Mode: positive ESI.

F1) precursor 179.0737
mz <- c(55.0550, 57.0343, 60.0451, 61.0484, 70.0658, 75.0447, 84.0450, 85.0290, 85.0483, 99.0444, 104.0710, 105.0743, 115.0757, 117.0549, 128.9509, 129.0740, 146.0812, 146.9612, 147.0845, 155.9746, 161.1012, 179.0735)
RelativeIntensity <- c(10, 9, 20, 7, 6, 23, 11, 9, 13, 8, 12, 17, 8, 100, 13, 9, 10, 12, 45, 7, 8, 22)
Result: Likely formula C7H15O3S ([M]+, ion C7H15O3S+). tR 0.7 min.
Fragment ions: 55.0550 = C4H7+ loss of C3H8O3S; 57.0343 = C3H5O+ loss of C4H10O2S; 75.0447 = C3H7O2+ loss of C4H8OS; 85.0290 = C4H5O2+ loss of C3H10OS; 99.0444 = C5H7O2+ loss of C2H8OS; 105.0743 = C5H13S+ loss of C2H2O3; 115.0757 = C6H11O2+ loss of CH4OS; 117.0549 = C5H9O3+ loss of C2H6S; 179.0735 = C7H15O3S+ (precursor)

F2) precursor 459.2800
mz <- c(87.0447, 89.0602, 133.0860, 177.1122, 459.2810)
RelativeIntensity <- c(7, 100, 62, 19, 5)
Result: Composition C20H43O11+; not identified further. Class: Organooxygen compounds. tR 3.6 min.
Fragment ions: 87.0447 = C4H7O2+; 89.0602 = C4H9O2+; 133.0860 = C6H13O3+; 177.1122 = C8H17O4+; 459.2810 = C20H43O11+ (precursor)

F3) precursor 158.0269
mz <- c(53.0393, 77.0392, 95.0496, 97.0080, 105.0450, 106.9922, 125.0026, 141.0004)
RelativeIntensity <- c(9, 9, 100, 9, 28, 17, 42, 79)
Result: Composition C6H8NO2S+; not identified further. Class: Benzene and substituted derivatives. tR 0.4 min.
Fragment ions: 53.0393 = C4H5+ loss of C2H3NO2S; 77.0392 = C6H5+ loss of H3NO2S; 95.0496 = C6H7O+ loss of HNOS; 141.0004 = C6H5O2S+ loss of NH3

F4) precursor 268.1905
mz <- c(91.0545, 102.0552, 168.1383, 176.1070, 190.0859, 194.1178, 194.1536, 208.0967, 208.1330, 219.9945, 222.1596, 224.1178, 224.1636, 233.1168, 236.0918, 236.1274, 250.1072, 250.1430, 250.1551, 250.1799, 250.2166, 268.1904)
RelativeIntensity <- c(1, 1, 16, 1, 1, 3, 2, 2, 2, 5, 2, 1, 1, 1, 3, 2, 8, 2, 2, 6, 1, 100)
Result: Composition C15H26NO3+; not identified further. tR 2.2 min.
Fragment ions: 91.0545 = C7H7+ loss of C8H19NO3; 102.0552 = C4H8NO2+ loss of C11H18O; 168.1383 = C10H18NO+ loss of C5H8O2; 194.1178 = C11H16NO2+ loss of C4H10O; 194.1536 = C12H20NO+ loss of C3H6O2; 208.1330 = C12H18NO2+ loss of C3H8O; 250.1799 = C15H24NO2+ loss of H2O; 268.1904 = C15H26NO3+ (precursor)

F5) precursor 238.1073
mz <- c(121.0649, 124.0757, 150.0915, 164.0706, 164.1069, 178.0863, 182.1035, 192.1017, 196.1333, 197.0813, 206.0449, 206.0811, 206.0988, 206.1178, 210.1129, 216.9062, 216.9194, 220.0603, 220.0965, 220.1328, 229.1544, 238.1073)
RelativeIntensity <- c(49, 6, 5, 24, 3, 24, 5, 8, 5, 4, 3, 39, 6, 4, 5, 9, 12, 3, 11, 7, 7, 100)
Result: Likely formula C12H15NO4 ([M+H]+, ion C12H16NO4+). tR 3.9 min.
Fragment ions: 121.0649 = C8H9O+ loss of C4H7NO3; 124.0757 = C7H10NO+ loss of C5H6O3; 150.0915 = C9H12NO+ loss of C3H4O3; 164.0706 = C9H10NO2+ loss of C3H6O2; 164.1069 = C10H14NO+ loss of C2H2O3; 178.0863 = C10H12NO2+ loss of C2H4O2; 192.1017 = C11H14NO2+ loss of CH2O2; 197.0813 = C10H13O4+ loss of C2H3N; 206.0811 = C11H12NO3+ loss of CH4O; 210.1129 = C11H16NO3+ loss of CO; 220.0965 = C12H14NO3+ loss of H2O; 238.1073 = C12H16NO4+ (precursor)

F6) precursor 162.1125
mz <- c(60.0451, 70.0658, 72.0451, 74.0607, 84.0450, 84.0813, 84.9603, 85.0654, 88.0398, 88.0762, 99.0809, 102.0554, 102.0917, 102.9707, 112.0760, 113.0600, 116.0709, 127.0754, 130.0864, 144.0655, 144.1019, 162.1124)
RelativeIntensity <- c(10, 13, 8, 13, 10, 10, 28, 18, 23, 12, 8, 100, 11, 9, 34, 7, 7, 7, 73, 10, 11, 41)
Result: Composition C7H16NO3+; not identified further. tR 0.8 min.
Fragment ions: 60.0451 = C2H6NO+ loss of C5H10O2; 70.0658 = C4H8N+ loss of C3H8O3; 72.0451 = C3H6NO+ loss of C4H10O2; 74.0607 = C3H8NO+ loss of C4H8O2; 84.0450 = C4H6NO+ loss of C3H10O2; 84.0813 = C5H10N+ loss of C2H6O3; 85.0654 = C5H9O+ loss of C2H7NO2; 88.0398 = C3H6NO2+ loss of C4H10O; 88.0762 = C4H10NO+ loss of C3H6O2; 99.0809 = C6H11O+ loss of CH5NO2; 102.0554 = C4H8NO2+ loss of C3H8O; 102.0917 = C5H12NO+ loss of C2H4O2; 112.0760 = C6H10NO+ loss of CH6O2; 113.0600 = C6H9O2+ loss of CH7NO; 116.0709 = C5H10NO2+ loss of C2H6O; 127.0754 = C7H11O2+ loss of H2O + NH3; 130.0864 = C6H12NO2+ loss of CH4O; 144.1019 = C7H14NO2+ loss of H2O; 162.1124 = C7H16NO3+ (precursor)

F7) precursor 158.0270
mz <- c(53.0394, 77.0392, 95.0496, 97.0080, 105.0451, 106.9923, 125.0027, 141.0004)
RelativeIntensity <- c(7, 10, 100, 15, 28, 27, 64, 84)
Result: Composition C6H8NO2S+; not identified further. Class: Benzene and substituted derivatives. tR 1.6 min.
Fragment ions: 53.0394 = C4H5+ loss of C2H3NO2S; 77.0392 = C6H5+ loss of H3NO2S; 95.0496 = C6H7O+ loss of HNOS; 141.0004 = C6H5O2S+ loss of NH3

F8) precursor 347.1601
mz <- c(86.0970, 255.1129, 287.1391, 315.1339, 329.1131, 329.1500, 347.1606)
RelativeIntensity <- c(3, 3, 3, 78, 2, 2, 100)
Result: Likely formula C18H22N2O5 ([M+H]+, ion C18H23N2O5+). tR 2.1 min.
Fragment ions: 287.1391 = C16H19N2O3+ loss of C2H4O2; 315.1339 = C17H19N2O4+ loss of CH4O; 347.1606 = C18H23N2O5+ (precursor)

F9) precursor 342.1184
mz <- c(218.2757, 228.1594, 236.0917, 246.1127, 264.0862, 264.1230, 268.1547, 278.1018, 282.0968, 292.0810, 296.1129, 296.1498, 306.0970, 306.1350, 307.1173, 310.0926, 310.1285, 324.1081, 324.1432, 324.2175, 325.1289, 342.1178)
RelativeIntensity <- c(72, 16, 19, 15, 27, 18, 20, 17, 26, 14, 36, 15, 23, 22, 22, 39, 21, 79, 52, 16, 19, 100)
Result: Composition C15H20NO8+; not identified further. tR 3.6 min.
Fragment ions: 236.0917 = C12H14NO4+ loss of C3H6O4; 246.1127 = C14H16NO3+ loss of CH4O5; 264.1230 = C14H18NO4+ loss of CH2O4; 282.0968 = C13H16NO6+ loss of C2H4O2; 296.1129 = C14H18NO6+ loss of CH2O2; 306.0970 = C15H16NO6+ loss of 2 H2O; 310.0926 = C14H16NO7+ loss of CH4O; 324.1081 = C15H18NO7+ loss of H2O; 342.1178 = C15H20NO8+ (precursor)

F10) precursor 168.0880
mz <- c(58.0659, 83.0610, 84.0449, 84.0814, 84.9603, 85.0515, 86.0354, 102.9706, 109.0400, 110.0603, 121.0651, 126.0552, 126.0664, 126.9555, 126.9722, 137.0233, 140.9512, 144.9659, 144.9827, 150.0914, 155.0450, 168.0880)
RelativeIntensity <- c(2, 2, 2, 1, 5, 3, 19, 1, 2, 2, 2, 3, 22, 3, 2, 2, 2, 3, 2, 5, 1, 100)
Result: Likely formula C6H9N5O ([M+H]+, ion C6H10N5O+). tR 3.1 min.
Fragment ions: 58.0659 = C3H8N+ loss of C3H2N4O; 83.0610 = C4H7N2+ loss of C2H3N3O; 84.0449 = C4H6NO+ loss of C2H4N4; 109.0400 = C5H5N2O+ loss of CH5N3; 126.0664 = C5H8N3O+ loss of CH2N2; 168.0880 = C6H10N5O+ (precursor)

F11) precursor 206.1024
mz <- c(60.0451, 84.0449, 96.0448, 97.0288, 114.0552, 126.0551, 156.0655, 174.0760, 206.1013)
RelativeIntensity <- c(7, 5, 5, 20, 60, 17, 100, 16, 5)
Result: Likely formula C8H15NO5 ([M+H]+, ion C8H16NO5+). Class: Organooxygen compounds. tR 1.7 min.
Possible structures for C8H15NO5 [M+H]+ (probability): COC1OC(CO)C(O)C1NC(C)=O, p=18%; N-(4,5-dihydroxy-6-methoxyoxan-3-yl)acetamide, COC1OCC(NC(C)=O)C(O)C1O, p=8%; other, p=74%
Fragment ions: 60.0451 = C2H6NO+ loss of C6H10O4; 84.0449 = C4H6NO+ loss of C4H10O4; 96.0448 = C5H6NO+ loss of C3H10O4; 97.0288 = C5H5O2+ loss of C3H11NO3; 114.0552 = C5H8NO2+ loss of C3H8O3; 126.0551 = C6H8NO2+ loss of C2H8O3; 156.0655 = C7H10NO3+ loss of CH6O2; 174.0760 = C7H12NO4+ loss of CH4O; 206.1013 = C8H16NO5+ (precursor)

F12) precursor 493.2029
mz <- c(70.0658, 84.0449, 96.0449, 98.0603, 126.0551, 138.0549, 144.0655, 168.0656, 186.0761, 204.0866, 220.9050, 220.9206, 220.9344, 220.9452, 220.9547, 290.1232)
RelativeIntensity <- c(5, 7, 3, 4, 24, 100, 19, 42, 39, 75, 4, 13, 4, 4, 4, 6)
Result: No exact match. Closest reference: (NAG)(anNAM)-A, CC(=O)NC1C(OC2C3COC(O3)C(NC(C)=O)C2OC(C)C(=O)NC(C)C(=O)O)OC(CO)C(O)C1O ([M+H]+ 550.2243), shifted by -57.0215 (-C2H3NO). 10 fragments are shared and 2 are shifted. Likely C20H32N2O12, observed as [M+H]+. Suggests a glycine residue removed. The link is tentative. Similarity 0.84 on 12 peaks. tR 2.5 min.
Fragment ions: 70.0658 = C4H8N+; 84.0449 = C4H6NO+; 98.0603 = C5H8NO+; 126.0551 = C6H8NO2+; 138.0549 = C7H8NO2+; 144.0655 = C6H10NO3+; 168.0656 = C8H10NO3+; 186.0761 = C8H12NO4+; 204.0866 = C8H14NO5+; 290.1232 = C12H20NO7+

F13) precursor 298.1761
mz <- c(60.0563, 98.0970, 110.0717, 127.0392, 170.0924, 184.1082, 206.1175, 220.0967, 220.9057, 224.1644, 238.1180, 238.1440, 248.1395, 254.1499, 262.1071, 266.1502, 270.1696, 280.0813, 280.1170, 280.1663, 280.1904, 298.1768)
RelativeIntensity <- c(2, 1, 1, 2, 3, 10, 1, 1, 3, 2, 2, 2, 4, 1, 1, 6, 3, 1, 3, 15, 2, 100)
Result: Best ion formula, uncertain: C14H24N3O4+. tR 2.6 min.
Fragment ions: 98.0970 = C6H12N+; 110.0717 = C5H8N3+ loss of C9H16O4; 127.0392 = C6H7O3+ loss of C8H17N3O; 170.0924 = C7H12N3O2+ loss of C7H12O2; 184.1082 = C8H14N3O2+ loss of C6H10O2; 206.1175 = C12H16NO2+ loss of C2H8N2O2; 220.0967 = C12H14NO3+ loss of C2H10N2O; 224.1644 = C13H22NO2+ loss of CH2N2O2; 238.1440 = C13H20NO3+ loss of CH4N2O; 248.1395 = C13H18N3O2+ loss of CH6O2; 254.1499 = C12H20N3O3+ loss of C2H4O; 266.1502 = C13H20N3O3+ loss of CH4O; 280.1663 = C14H22N3O3+ loss of H2O; 298.1768 = C14H24N3O4+ (precursor)

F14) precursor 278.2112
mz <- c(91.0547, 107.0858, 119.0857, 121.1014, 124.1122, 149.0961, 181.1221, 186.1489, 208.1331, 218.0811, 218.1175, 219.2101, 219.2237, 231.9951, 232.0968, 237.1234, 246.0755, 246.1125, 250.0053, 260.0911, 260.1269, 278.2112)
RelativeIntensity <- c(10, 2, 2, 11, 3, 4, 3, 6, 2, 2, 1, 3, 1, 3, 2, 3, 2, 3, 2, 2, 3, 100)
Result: Composition C17H28NO2+; not identified further. tR 3.5 min.
Possible structures (probability): C[N+](C)(CCCCCCCC(=O)O)Cc1ccccc1 as [M]+ (in silico), p=12%; 10-(benzylamino)decanoic acid, O=C(O)CCCCCCCCCNCc1ccccc1 as [M+H]+, p=3%; other, p=85%
Fragment ions: 91.0547 = C7H7+ loss of C10H21NO2; 107.0858 = C8H11+ loss of C9H17NO2; 119.0857 = C9H11+ loss of C8H17NO2; 121.1014 = C9H13+ loss of C8H15NO2; 124.1122 = C8H14N+ loss of C9H14O2; 149.0961 = C10H13O+ loss of C7H15NO; 181.1221 = C11H17O2+ loss of C6H11N; 186.1489 = C10H20NO2+ loss of C7H8; 208.1331 = C12H18NO2+ loss of C5H10; 278.2112 = C17H28NO2+ (precursor)

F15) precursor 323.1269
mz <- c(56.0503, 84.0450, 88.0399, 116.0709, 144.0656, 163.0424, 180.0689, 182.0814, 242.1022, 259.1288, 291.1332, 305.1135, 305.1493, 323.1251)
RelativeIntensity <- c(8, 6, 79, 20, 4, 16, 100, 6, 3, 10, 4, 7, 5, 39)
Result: Likely formula C12H22N2O6S ([M+H]+, ion C12H23N2O6S+). Class: Carboxylic acids and derivatives. tR 2.1 min.
Possible structures for C12H22N2O6S [M+H]+ (probability): COC(=O)C(N)CCC(=O)NC(CC[S+](C)[O-])C(=O)OC (in silico), p=12%; other, p=88%
Fragment ions: 56.0503 = C3H6N+; 84.0450 = C4H6NO+; 88.0399 = C3H6NO2+; 116.0709 = C5H10NO2+; 144.0656 = C6H10NO3+ loss of C6H13NO3S; 163.0424 = C6H11O3S+ loss of C6H12N2O3; 180.0689 = C6H14NO3S+ loss of C6H9NO3; 182.0814 = C9H12NO3+ loss of C3H11NO3S; 259.1288 = C11H19N2O5+ loss of CH4OS; 323.1251 = C12H23N2O6S+ (precursor)

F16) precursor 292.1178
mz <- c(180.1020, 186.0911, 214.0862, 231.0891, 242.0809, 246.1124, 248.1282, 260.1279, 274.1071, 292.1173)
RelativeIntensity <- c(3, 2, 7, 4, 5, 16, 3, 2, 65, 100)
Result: Likely formula C15H17NO5 ([M+H]+, ion C15H18NO5+). tR 2.5 min.
Fragment ions: 180.1020 = C10H14NO2+ loss of C5H4O3; 214.0862 = C13H12NO2+ loss of C2H6O3; 242.0809 = C14H12NO3+ loss of CH6O2; 246.1124 = C14H16NO3+ loss of CH2O2; 248.1282 = C14H18NO3+ loss of CO2; 274.1071 = C15H16NO4+ loss of H2O; 292.1173 = C15H18NO5+ (precursor)

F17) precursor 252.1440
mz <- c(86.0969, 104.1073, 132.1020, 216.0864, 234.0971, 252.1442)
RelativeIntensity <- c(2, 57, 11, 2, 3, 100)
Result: Best ion formula, uncertain: C10H22NO6+. tR 0.8 min.
Fragment ions: 104.1073 = C5H14NO+ loss of C5H8O5; 132.1020 = C6H14NO2+ loss of C4H8O4; 252.1442 = C10H22NO6+ (precursor)

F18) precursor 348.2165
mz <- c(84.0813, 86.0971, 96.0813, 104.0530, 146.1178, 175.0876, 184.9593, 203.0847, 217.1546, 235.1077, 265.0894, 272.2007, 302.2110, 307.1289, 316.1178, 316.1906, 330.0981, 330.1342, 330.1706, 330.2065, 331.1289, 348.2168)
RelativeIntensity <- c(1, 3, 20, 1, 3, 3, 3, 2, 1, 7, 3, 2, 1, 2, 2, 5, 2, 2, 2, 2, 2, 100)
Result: Composition C20H30NO4+; not identified further. tR 3.5 min.
Fragment ions: 84.0813 = C5H10N+; 86.0971 = C5H12N+; 96.0813 = C6H10N+; 146.1178 = C7H16NO2+; 272.2007 = C18H26NO+ loss of C2H4O3; 316.1906 = C19H26NO3+ loss of CH4O; 330.2065 = C20H28NO3+ loss of H2O; 348.2168 = C20H30NO4+ (precursor)

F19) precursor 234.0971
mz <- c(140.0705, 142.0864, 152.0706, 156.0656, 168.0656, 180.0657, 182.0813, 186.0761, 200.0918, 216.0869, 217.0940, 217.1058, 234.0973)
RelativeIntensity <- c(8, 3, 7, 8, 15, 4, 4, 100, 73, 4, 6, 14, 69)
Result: Likely formula C9H15NO6 ([M+H]+, ion C9H16NO6+). tR 1.5 min.
Fragment ions: 140.0705 = C7H10NO2+ loss of C2H6O4; 152.0706 = C8H10NO2+ loss of CH6O4; 156.0656 = C7H10NO3+ loss of C2H6O3; 168.0656 = C8H10NO3+ loss of CH6O3; 180.0657 = C9H10NO3+ loss of 3 H2O; 186.0761 = C8H12NO4+ loss of CH4O2; 234.0973 = C9H16NO6+ (precursor)

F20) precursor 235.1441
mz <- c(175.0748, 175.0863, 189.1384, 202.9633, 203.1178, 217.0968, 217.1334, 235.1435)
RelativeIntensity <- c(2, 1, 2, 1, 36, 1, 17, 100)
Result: Composition C13H19N2O2+; not identified further. tR 2.3 min.
Fragment ions: 175.0748 = C11H11O2+ loss of C2H8N2; 175.0863 = C10H11N2O+ loss of C3H8O; 189.1384 = C12H17N2+ loss of CH2O2; 203.1178 = C12H15N2O+ loss of CH4O; 217.1334 = C13H17N2O+ loss of H2O; 235.1435 = C13H19N2O2+ (precursor)

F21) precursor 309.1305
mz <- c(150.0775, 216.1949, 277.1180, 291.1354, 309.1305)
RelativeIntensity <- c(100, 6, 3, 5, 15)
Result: Likely formula C12H16N6O4 ([M+H]+, ion C12H17N6O4+). tR 3.4 min.
Possible structures for C12H16N6O4 [M+H]+ (probability): CNC(=O)C1OC(n2cnc3c(NC)ncnc32)C(O)C1O, p=27%; other, p=73%
Fragment ions: 150.0775 = C6H8N5+ loss of C6H9NO4; 309.1305 = C12H17N6O4+ (precursor)

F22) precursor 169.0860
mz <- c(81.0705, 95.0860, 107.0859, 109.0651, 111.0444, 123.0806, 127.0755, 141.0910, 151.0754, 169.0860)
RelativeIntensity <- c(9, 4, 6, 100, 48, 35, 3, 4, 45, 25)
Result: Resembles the [M+H-H2O]+ spectrum of 3-hydroxy-4,6-nonadienoic acid (CCC=CC=CC(O)CC(=O)O, m/z 153.0910); the precursor differs by +O. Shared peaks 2, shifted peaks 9. Ion formula C9H13O3+. Treat the relationship as a lead only. tR 3.4 min.
Fragment ions: 81.0705 = C6H9+ loss of C3H4O3; 107.0859 = C8H11+ loss of CH2O3; 109.0651 = C7H9O+ loss of C2H4O2; 111.0444 = C6H7O2+ loss of C3H6O; 123.0806 = C8H11O+ loss of CH2O2; 127.0755 = C7H11O2+ loss of C2H2O; 151.0754 = C9H11O2+ loss of H2O; 169.0860 = C9H13O3+ (precursor)

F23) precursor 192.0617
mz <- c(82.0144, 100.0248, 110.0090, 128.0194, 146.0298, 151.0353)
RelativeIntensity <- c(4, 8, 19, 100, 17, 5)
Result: Unknown. tR 0.6 min.

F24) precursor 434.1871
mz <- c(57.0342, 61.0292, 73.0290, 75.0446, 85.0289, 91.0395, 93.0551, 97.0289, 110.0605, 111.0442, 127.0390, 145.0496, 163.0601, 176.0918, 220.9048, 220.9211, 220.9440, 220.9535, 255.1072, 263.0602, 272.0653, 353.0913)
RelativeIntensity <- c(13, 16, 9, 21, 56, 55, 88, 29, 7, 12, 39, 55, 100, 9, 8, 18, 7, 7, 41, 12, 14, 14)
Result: Likely formula C15H28O13 ([M+NH4]+, ion C15H32NO13+). Class: Glycerolipids. tR 0.9 min.
Possible structures for C15H28O13 [M+NH4]+ (probability): OCC(O)COC1OC(COC2OC(CO)C(O)C(O)C2O)C(O)C(O)C1O, p=9%; OCC1OC(OCC(O)COC2OC(CO)C(O)C(O)C2O)C(O)C(O)C1O, p=5%; 2-(D-glucopyranosyloxy)-3-hydroxypropyl D-galactopyranoside, OCC(COC1OC(CO)C(O)C(O)C1O)OC1OC(CO)C(O)C(O)C1O, p=4%; other, p=82%
Fragment ions: 57.0342 = C3H5O+; 61.0292 = C2H5O2+; 73.0290 = C3H5O2+; 75.0446 = C3H7O2+; 85.0289 = C4H5O2+; 91.0395 = C3H7O3+; 93.0551 = C3H9O3+; 97.0289 = C5H5O2+; 111.0442 = C6H7O2+; 127.0390 = C6H7O3+; 145.0496 = C6H9O4+; 163.0601 = C6H11O5+; 176.0918 = C7H14NO4+; 255.1072 = C9H19O8+ loss of C6H13NO5

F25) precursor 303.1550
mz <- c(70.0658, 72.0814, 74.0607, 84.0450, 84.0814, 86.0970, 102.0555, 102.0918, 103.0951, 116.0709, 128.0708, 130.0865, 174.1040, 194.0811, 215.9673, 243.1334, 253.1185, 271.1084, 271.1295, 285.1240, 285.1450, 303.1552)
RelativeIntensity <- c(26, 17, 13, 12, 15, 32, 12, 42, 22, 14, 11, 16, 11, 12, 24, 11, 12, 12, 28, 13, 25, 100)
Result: Composition C13H23N2O6+; not identified further. tR 0.9 min.
Fragment ions: 70.0658 = C4H8N+; 72.0814 = C4H10N+; 74.0607 = C3H8NO+; 84.0450 = C4H6NO+; 84.0814 = C5H10N+; 86.0970 = C5H12N+; 102.0555 = C4H8NO2+; 102.0918 = C5H12NO+; 116.0709 = C5H10NO2+ loss of C8H13NO4; 128.0708 = C6H10NO2+ loss of C7H13NO4; 130.0865 = C6H12NO2+ loss of C7H11NO4; 174.1040 = C12H14O+•; 194.0811 = C10H12NO3+ loss of C3H11NO3; 243.1334 = C11H19N2O4+ loss of C2H4O2; 253.1185 = C12H17N2O4+ loss of CH6O2; 271.1295 = C12H19N2O5+ loss of CH4O; 285.1450 = C13H21N2O5+ loss of H2O; 303.1552 = C13H23N2O6+ (precursor)

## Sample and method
Source given for the study: environmental samples
Study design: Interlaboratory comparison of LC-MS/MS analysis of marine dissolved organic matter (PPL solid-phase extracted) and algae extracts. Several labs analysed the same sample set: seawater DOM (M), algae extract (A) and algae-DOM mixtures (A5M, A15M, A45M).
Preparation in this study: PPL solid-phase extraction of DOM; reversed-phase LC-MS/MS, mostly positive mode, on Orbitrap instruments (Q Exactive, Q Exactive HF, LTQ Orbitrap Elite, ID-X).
Extract: PPL solid-phase extraction
Material: algae extract 15% in marine DOM
Method: laboratory 8
Project: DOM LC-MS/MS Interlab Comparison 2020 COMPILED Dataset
